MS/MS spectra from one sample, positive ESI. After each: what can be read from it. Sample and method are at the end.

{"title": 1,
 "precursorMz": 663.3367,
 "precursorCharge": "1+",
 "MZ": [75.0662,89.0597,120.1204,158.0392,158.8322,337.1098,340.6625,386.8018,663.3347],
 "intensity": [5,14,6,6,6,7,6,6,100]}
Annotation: Not annotated. Eluted at 6.6 min.

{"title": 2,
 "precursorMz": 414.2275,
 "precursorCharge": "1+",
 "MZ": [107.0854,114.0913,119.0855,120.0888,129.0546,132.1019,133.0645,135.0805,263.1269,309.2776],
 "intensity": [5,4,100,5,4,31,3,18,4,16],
 "assignment": ["C8H11+","","C9H11+","","C6H9O3+","","","C9H11O+","",""]}
Annotation: Composition C24H32NO5+; not identified further. Eluted at 6.5 min.

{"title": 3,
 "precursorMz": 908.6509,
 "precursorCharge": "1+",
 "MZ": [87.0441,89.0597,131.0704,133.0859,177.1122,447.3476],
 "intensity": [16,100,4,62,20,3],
 "assignment": ["C4H7O2+","C4H9O2+","C6H11O3+","C6H13O3+","C8H17O4+",""]}
Annotation: Ion C44H94NO17+, likely [M+NH4]+ of C44H90O17; structure open. Eluted at 6.5 min.
Structure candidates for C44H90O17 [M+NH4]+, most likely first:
- 0.30 CCCCCCCCCCCCOCCOCCOCCOCCOCCOCCOCCOCCOCCOCCOCCOCCOCCOCCOCCOCCO
- 0.70 something else

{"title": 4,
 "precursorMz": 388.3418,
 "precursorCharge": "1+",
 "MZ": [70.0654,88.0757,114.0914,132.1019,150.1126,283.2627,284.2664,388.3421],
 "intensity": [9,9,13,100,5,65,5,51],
 "assignment": ["C4H8N+","C4H10NO+","C6H12NO+","C6H14NO2+","C6H16NO3+","C18H35O2+","","C22H46NO4+ precursor"]}
Annotation: Composition C22H46NO4+; not identified further. Likely class: Fatty Acyls. Eluted at 6.3 min.

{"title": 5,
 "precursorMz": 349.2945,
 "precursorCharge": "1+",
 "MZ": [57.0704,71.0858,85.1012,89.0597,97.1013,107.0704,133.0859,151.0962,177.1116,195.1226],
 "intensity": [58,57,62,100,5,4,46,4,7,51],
 "assignment": ["C4H9+","C5H11+","C6H13+","","C7H13+","C4H11O3+","","C6H15O4+","","C8H19O5+"]}
Annotation: Composition C19H41O5+; not identified further. Eluted at 6.2 min.

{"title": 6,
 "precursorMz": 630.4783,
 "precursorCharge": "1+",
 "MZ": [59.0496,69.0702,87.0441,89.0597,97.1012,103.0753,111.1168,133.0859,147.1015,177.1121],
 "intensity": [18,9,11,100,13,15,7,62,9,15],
 "assignment": ["","C5H9+","C4H7O2+","C4H9O2+","C7H13+","C5H11O2+","C8H15+","C6H13O3+","C7H15O3+","C8H17O4+"]}
Annotation: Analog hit: Polidocanol | CCCCCCCCCCCCOCCOCCOCCOCCOCCOCCOCCOCCOCCO | [M+NH4]+ | delta +30.0106 | +CH2O. Ion C31H68NO11+, neutral C31H64O11. The formula is firmer than the structure. Eluted at 6.1 min.

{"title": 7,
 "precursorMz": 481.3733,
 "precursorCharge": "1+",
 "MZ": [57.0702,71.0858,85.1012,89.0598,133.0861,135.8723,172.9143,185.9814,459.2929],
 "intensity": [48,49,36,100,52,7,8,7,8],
 "assignment": ["C4H9+","C5H11+","C6H13+","C4H9O2+","C6H13O3+","","","",""]}
Annotation: Ion C25H53O8+, likely [M+H]+ of C25H52O8; structure open. Likely class: Organooxygen compounds. Eluted at 6.3 min.
Structure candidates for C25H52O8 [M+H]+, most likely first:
- 0.30 CCCCCCCCCCCOCCOCCOCCOCCOCCOCCOCCO
- 0.70 something else

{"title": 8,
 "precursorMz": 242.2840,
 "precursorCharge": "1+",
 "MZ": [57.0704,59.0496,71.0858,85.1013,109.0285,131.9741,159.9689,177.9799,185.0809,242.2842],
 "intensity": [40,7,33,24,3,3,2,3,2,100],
 "assignment": ["C4H9+","","C5H11+","C6H13+","","","","","","C16H36N+ precursor"]}
Annotation: Composition C16H36N+; not identified further. Eluted at 6.2 min.

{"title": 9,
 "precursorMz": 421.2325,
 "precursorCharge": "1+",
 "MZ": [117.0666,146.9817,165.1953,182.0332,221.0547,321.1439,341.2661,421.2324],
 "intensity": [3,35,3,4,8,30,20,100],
 "assignment": ["","C2H5NaO4P+","","","C6H15NaO5P+","C12H27NaO6P+","C18H38NaO4+","C18H39NaO7P+ precursor"]}
Annotation: Ion C18H39NaO7P+, likely [M+Na]+ of C18H39O7P; structure open. Eluted at 6.4 min.
Structure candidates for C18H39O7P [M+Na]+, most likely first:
- 0.16 Tri(butoxyethyl)phosphate, CCCCOCCOP(=O)(OCCOCCCC)OCCOCCCC
- 0.84 something else

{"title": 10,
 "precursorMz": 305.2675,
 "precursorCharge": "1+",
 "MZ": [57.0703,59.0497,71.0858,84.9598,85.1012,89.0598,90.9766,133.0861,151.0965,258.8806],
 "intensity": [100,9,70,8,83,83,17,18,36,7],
 "assignment": ["C4H9+","C3H7O+","C5H11+","","C6H13+","","","","C6H15O4+",""]}
Annotation: Composition C17H37O4+; not identified further. Eluted at 6.2 min.

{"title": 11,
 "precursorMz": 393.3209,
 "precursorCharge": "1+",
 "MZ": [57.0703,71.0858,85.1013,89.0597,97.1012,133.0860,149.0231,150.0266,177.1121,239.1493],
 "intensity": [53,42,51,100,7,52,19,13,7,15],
 "assignment": ["C4H9+","C5H11+","C6H13+","","C7H13+","","","","","C10H23O6+"]}
Annotation: Composition C21H45O6+; not identified further. Eluted at 6.3 min.

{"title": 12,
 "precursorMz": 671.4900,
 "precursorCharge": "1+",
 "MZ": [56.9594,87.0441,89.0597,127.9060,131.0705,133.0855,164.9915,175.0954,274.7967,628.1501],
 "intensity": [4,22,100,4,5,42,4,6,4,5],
 "assignment": ["","C4H7O2+","C4H9O2+","","C6H11O3+","C6H13O3+","","","",""]}
Annotation: Ion C34H71O12+, likely [M+H]+ of C34H70O12; structure open. Eluted at 6.6 min.
Structure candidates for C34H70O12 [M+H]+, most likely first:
- 0.46 CCCCCCCCCCCCOCCOCCOCCOCCOCCOCCOCCOCCOCCOCCOCCO
- 0.54 something else

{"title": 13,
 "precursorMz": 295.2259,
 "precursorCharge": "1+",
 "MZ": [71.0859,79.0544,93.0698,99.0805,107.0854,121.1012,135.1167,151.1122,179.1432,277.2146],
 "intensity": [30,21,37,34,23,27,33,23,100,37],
 "assignment": ["C5H11+","C6H7+","C7H9+","C6H11O+","C8H11+","C9H13+","C10H15+","C10H15O+","C12H19O+",""]}
Annotation: Ion C18H31O3+, likely [M+H]+ of C18H30O3; structure open. Eluted at 6.4 min.

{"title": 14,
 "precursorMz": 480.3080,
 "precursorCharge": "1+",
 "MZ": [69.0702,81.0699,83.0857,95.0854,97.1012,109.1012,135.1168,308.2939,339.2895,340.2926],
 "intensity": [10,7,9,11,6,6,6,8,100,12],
 "assignment": ["C5H9+","C6H9+","C6H11+","C7H11+","C7H13+","C8H13+","C10H15+","C20H38NO+","C21H39O3+",""]}
Annotation: Level 3: LPE 18:1 | C23H46NO7P | [M+H]+. Double-bond position and branching are not determined. Eluted at 6.2 min.

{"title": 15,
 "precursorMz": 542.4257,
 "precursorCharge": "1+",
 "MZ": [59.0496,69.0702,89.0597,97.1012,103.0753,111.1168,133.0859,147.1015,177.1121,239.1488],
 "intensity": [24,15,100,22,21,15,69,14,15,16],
 "assignment": ["C3H7O+","C5H9+","C4H9O2+","C7H13+","C5H11O2+","C8H15+","C6H13O3+","","C8H17O4+","C10H23O6+"]}
Annotation: Level 3: related to the [M+NH4]+ ion of Polidocanol, CCCCCCCCCCCCOCCOCCOCCOCCOCCOCCOCCOCCOCCO, with -C3H6O (-58.0419 Da). Formula C27H56O9, [M+NH4]+. The formula is firmer than the structure. Eluted at 6.1 min.

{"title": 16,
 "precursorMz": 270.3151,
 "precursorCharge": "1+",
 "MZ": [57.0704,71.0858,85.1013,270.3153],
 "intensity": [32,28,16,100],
 "assignment": ["C4H9+","C5H11+","C6H13+","C18H40N+ precursor"]}
Annotation: Composition C18H40N+; not identified further. Likely class: Organonitrogen compounds. Eluted at 6.8 min.

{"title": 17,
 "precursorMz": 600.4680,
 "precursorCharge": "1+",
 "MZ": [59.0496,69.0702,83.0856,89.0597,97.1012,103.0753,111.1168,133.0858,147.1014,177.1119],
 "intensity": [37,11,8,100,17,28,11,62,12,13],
 "assignment": ["C3H7O+","C5H9+","C6H11+","C4H9O2+","C7H13+","C5H11O2+","C8H15+","C6H13O3+","C7H15O3+","C8H17O4+"]}
Annotation: Ion C30H66NO10+, likely [M+NH4]+ of C30H62O10; structure open. Eluted at 6.4 min.
Structure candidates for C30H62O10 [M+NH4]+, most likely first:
- 0.30 Polidocanol, CCCCCCCCCCCCOCCOCCOCCOCCOCCOCCOCCOCCOCCO
- 0.03 OCCCCCCCCCCCCCCOCCOCCOCCOCCOCCOCCOCCOCCO (in silico)
- 0.67 something else

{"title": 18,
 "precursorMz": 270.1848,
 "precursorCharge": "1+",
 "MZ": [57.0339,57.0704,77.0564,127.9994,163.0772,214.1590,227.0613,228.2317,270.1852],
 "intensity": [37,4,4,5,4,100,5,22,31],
 "assignment": ["C3H5O+","C4H9+","","","","C15H20N+","","","C18H24NO+ precursor"]}
Annotation: Ion C18H24NO+, likely [M+H]+ of C18H23NO; structure open. Eluted at 6.8 min.

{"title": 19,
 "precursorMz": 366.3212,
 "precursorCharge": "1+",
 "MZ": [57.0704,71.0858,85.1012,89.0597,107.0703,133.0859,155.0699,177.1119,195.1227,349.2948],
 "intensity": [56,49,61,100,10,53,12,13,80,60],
 "assignment": ["C4H9+","C5H11+","C6H13+","","C4H11O3+","","","","C8H19O5+","C19H41O5+"]}
Annotation: Ion C19H44NO5+, likely [M+NH4]+ of C19H40O5; structure open. Eluted at 6.2 min.
Structure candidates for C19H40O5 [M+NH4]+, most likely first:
- 0.50 2-[2-[2-(2-undecoxyethoxy)ethoxy]ethoxy]ethanol, CCCCCCCCCCCOCCOCCOCCOCCO
- 0.04 2-[2-[2-[2-(9-methyldecoxy)ethoxy]ethoxy]ethoxy]ethanol, CC(C)CCCCCCCCOCCOCCOCCOCCO
- 0.46 something else

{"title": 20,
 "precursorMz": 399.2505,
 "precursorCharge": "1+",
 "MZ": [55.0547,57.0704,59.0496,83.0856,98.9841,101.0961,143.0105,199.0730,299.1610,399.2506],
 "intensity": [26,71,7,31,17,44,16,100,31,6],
 "assignment": ["C4H7+","C4H9+ (piece *CCCC)","C3H7O+","C6H11+","H4O4P+","C6H13O+ (piece *CCOCCCC)","C2H8O5P+","C6H16O5P+","C12H28O6P+ (piece *OP(=O)(OCCOCCCC)OCCOCCCC)","C18H40O7P+ precursor"]}
Annotation: Tri(butoxyethyl)phosphate, CCCCOCCOP(=O)(OCCOCCCC)OCCOCCCC; C18H39O7P, [M+H]+. No standard was run. Likely class: Organic phosphoric acids and derivatives. Eluted at 6.4 min.
Structure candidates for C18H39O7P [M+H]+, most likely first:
- 0.97 Tri(butoxyethyl)phosphate, CCCCOCCOP(=O)(OCCOCCCC)OCCOCCCC
- 0.03 something else

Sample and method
Source: Homo sapiens
MS platform: Q Exactive
Study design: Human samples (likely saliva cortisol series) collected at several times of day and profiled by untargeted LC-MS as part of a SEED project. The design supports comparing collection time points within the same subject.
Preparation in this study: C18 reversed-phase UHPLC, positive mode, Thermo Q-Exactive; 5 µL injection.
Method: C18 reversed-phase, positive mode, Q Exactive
Time: 10:00
Data set: SEED - - part 1 Jan 2018
Keywords: SEED, Human
MassIVE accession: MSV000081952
